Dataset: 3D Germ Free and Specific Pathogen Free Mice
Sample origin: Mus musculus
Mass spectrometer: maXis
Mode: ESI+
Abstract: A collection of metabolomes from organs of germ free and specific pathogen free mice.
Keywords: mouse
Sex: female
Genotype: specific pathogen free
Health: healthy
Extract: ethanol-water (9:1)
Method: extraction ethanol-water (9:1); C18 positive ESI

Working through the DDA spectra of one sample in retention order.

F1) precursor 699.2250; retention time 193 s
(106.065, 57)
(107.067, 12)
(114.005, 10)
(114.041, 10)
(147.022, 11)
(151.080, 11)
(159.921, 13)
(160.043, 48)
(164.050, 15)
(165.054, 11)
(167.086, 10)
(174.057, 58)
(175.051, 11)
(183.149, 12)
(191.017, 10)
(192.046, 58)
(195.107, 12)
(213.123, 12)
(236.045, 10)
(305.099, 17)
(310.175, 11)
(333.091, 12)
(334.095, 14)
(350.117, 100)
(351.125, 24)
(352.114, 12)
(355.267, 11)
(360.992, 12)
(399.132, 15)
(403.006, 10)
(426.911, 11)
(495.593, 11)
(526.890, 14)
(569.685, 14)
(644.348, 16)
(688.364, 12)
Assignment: Ion formula C32H39N6O8S2+; adduct and structure open.
Annotated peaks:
106.065 = C7H8N+
151.080 = C6H15O2S+
160.043 = C6H10NO2S+
183.149 = C10H19N2O+
192.046 = C8H8N4S+•
195.107 = C11H17NS+•
213.123 = C10H17N2O3+
403.006 = C17H11N2O6S2+

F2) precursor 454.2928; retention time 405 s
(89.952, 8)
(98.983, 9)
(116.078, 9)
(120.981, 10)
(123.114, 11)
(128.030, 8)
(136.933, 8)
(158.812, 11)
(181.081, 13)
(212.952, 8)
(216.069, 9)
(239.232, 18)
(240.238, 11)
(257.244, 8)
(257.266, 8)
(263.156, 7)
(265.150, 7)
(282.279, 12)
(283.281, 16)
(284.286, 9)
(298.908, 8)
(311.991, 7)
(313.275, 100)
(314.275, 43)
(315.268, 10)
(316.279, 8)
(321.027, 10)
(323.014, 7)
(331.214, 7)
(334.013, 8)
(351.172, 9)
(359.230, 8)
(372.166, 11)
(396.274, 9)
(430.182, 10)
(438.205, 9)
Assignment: LPE 16:0, C21H44NO7P, [M+H]+; lysophosphatidylethanolamine by its class-specific fragments. The spectrum gives chain length, not branching or attachment site.
Annotated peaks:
282.279 = C18H36NO+
313.275 = C19H37O3+

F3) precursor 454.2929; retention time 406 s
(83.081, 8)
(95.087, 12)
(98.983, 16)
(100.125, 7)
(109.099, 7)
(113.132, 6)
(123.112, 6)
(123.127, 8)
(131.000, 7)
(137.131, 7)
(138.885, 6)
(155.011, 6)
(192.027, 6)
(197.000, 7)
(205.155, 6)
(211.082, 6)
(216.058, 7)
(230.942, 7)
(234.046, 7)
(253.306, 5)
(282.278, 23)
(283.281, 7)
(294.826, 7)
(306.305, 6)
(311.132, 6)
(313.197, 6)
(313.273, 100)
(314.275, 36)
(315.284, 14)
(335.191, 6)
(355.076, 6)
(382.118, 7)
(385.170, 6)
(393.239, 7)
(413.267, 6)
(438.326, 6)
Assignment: [M+H]+ of LPE 16:0, C21H44NO7P (rule-based lipid annotation).
Annotated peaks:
98.983 = H4O4P+
113.132 = C8H17+
155.011 = C3H8O5P+
192.027 = C2H11NO7P+
282.278 = C18H36NO+
313.273 = C19H37O3+
393.239 = C19H38O6P+
413.267 = C19H42O7P+

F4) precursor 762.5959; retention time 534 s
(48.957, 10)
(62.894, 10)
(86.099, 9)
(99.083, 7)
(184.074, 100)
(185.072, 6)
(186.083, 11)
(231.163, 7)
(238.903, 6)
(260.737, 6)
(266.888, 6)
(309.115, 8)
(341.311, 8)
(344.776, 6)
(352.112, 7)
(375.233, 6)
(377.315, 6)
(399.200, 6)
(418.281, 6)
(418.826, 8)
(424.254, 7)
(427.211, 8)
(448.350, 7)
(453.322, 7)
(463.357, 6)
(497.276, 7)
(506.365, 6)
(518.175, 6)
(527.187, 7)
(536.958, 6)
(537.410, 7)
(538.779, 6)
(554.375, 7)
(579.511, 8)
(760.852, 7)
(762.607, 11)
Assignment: Lipid: PC 34:0 (C42H84NO8P, [M+H]+).
Annotated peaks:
184.074 = C5H15NO4P+
463.357 = C25H52O5P+
762.607 = precursor

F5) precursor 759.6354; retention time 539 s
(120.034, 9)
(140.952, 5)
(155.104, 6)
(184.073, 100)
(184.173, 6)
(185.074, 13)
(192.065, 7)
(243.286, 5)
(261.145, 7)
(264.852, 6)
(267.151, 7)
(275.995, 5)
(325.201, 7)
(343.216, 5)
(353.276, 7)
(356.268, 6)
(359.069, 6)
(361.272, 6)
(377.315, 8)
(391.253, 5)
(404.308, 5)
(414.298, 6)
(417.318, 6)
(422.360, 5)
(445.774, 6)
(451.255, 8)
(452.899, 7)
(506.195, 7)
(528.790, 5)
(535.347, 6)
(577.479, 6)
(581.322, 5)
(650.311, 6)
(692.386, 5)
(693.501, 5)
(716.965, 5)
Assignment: Fragments are those of a sphingomyelin. Mass fits SM 38:1;O2, C43H87N2O6P, as [M+H]+. Sum composition; the individual chains are not resolved.
Annotated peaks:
184.073 = C5H15NO4P+
192.065 = C10H10NO3+
361.272 = C23H37O3+
377.315 = C23H41N2O2+
417.318 = C30H41O+
